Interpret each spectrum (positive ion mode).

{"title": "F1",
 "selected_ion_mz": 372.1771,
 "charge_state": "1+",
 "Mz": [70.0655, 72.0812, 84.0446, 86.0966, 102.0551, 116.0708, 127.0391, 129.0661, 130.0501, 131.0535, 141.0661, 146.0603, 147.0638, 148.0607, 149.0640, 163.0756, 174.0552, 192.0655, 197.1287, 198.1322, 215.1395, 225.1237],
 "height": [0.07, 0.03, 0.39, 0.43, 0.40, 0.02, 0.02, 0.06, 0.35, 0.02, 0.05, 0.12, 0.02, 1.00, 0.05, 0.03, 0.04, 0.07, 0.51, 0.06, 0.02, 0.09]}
Main product ions: 197.1287 C10H17N2O2+, 148.0607 C5H10NO4+, 86.0966 C5H12N+. Ion C16H26N3O7+, likely [M+H]+ of C16H25N3O7; structure open. Likely class: Polypeptides. Estimated probability 0.92. Observed at 120 s.
Ranked candidates: 15% CC(C)CC(NC(=O)C1CCC(=O)N1)C(=O)NC(CCC(=O)O)C(=O)O as [M+H]+ (in silico); 10% Glu-Leu-Glu, CC(C)CC(NC(=O)C(N)CCC(=O)O)C(=O)NC(CCC(=O)O)C(=O)O as [M+H-H2O]+; 75% not listed

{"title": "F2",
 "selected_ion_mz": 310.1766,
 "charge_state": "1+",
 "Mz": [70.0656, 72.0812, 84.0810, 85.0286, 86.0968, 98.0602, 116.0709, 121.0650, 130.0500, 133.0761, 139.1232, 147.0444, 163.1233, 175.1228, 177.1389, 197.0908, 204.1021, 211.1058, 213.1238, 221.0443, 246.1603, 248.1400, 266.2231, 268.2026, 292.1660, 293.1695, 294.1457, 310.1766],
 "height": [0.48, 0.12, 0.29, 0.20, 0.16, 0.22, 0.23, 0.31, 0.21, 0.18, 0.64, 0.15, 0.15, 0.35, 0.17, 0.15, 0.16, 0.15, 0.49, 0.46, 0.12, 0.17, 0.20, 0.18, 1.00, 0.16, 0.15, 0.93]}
Ion formula probably C15H24N3O4+. Estimated probability 0.88. Observed at 123 s.

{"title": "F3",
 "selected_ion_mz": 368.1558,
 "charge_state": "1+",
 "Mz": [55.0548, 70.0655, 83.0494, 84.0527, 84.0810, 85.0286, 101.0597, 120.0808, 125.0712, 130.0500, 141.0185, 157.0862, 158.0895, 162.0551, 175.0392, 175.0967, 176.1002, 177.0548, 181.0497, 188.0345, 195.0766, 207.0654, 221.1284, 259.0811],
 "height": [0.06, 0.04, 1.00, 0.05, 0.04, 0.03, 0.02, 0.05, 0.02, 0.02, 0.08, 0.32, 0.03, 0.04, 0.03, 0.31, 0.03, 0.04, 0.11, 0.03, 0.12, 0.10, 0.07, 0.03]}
Fragment formulas: 207.0654 C11H11O4+, 181.0497 C9H9O4+, 175.0967 C8H15O4+, 157.0862 C8H13O3+, 141.0185 C6H5O4+, 83.0494 C5H7O+. Ion C14H26NO10+, likely [M+NH4]+ of C14H22O10; structure open. Estimated probability 1.00. Observed at 125 s.

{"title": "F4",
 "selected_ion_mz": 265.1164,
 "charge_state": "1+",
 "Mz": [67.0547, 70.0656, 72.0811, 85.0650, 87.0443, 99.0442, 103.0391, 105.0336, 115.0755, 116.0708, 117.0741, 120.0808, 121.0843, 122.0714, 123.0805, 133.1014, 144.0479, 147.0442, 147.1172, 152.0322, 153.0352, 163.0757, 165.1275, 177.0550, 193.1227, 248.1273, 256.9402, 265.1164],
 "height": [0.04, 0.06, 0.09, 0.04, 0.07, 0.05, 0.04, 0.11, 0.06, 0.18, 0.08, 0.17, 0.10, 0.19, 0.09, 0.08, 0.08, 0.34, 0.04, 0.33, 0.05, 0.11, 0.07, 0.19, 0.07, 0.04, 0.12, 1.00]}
Composition C11H18N2NaO4+; not identified further. Likely class: Carboxylic acids and derivatives. Another ion of the same compound would help confirm this. Estimated probability 0.97. Observed at 125 s.

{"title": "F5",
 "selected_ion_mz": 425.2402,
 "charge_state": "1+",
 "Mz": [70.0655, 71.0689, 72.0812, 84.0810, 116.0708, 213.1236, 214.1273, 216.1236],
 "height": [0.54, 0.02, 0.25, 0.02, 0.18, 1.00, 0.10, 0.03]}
Fragment formulas: 213.1236 C10H17N2O3+, 116.0708 C5H10NO2+, 72.0812 C4H10N+, 70.0655 C4H8N+. Composition C20H33N4O6+; not identified further. Likely class: Polypeptides. Estimated probability 0.99. Observed at 127 s.

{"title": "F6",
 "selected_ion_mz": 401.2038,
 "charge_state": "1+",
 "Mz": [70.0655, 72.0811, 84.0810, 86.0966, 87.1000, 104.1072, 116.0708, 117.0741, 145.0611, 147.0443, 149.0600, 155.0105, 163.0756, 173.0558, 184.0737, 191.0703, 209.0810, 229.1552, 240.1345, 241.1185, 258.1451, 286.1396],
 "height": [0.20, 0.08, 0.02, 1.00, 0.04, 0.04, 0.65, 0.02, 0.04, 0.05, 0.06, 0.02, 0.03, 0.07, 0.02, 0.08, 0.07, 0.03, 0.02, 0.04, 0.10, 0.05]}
Peaks explained: 116.0708 C5H10NO2+, 86.0966 C5H12N+. Ion C17H29N4O7+, likely [M+H]+ of C17H28N4O7; structure open. Estimated probability 0.98. Observed at 128 s.

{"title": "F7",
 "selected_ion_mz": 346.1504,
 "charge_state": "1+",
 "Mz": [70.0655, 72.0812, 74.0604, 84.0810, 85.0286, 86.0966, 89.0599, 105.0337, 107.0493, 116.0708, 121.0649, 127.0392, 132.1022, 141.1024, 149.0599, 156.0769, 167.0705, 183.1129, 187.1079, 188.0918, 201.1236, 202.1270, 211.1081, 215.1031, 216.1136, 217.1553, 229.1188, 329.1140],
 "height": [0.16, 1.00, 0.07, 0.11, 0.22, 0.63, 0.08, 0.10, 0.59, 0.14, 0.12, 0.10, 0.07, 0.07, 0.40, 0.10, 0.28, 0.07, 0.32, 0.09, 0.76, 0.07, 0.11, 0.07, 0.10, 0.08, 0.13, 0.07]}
Peaks explained: 167.0705 C9H11O3+, 149.0599 C9H9O2+, 127.0392 C6H7O3+, 121.0649 C8H9O+, 107.0493 C7H7O+, 85.0286 C4H5O2+. Composition C15H24NO8+; not identified further. Estimated probability 0.99. Observed at 129 s.

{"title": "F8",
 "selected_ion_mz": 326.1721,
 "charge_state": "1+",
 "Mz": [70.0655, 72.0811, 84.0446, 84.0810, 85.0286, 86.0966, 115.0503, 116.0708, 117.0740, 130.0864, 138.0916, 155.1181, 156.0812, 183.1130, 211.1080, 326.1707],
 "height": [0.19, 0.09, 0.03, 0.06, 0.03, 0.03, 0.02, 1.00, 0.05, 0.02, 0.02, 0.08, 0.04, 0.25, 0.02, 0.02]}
Composition C15H24N3O5+; not identified further. Likely class: Carboxylic acids and derivatives. Estimated probability 0.97. Observed at 129 s.
Ranked candidates: 10% Glu-Val-Pro, CC(C)C(NC(=O)C(N)CCC(=O)O)C(=O)N1CCCC1C(=O)O as [M+H-H2O]+; 7% CC(C)C(NC(=O)C1CCC(=O)N1)C(=O)N1CCCC1C(=O)O as [M+H]+ (in silico); 83% not listed

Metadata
Organism: Mus musculus
Mass spectrometer: Q Exactive
Study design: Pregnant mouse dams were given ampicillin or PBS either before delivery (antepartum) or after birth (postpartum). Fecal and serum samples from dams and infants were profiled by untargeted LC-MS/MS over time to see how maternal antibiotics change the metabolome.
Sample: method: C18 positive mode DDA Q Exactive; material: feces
Title: Maternal Infant Mouse Antibiotics
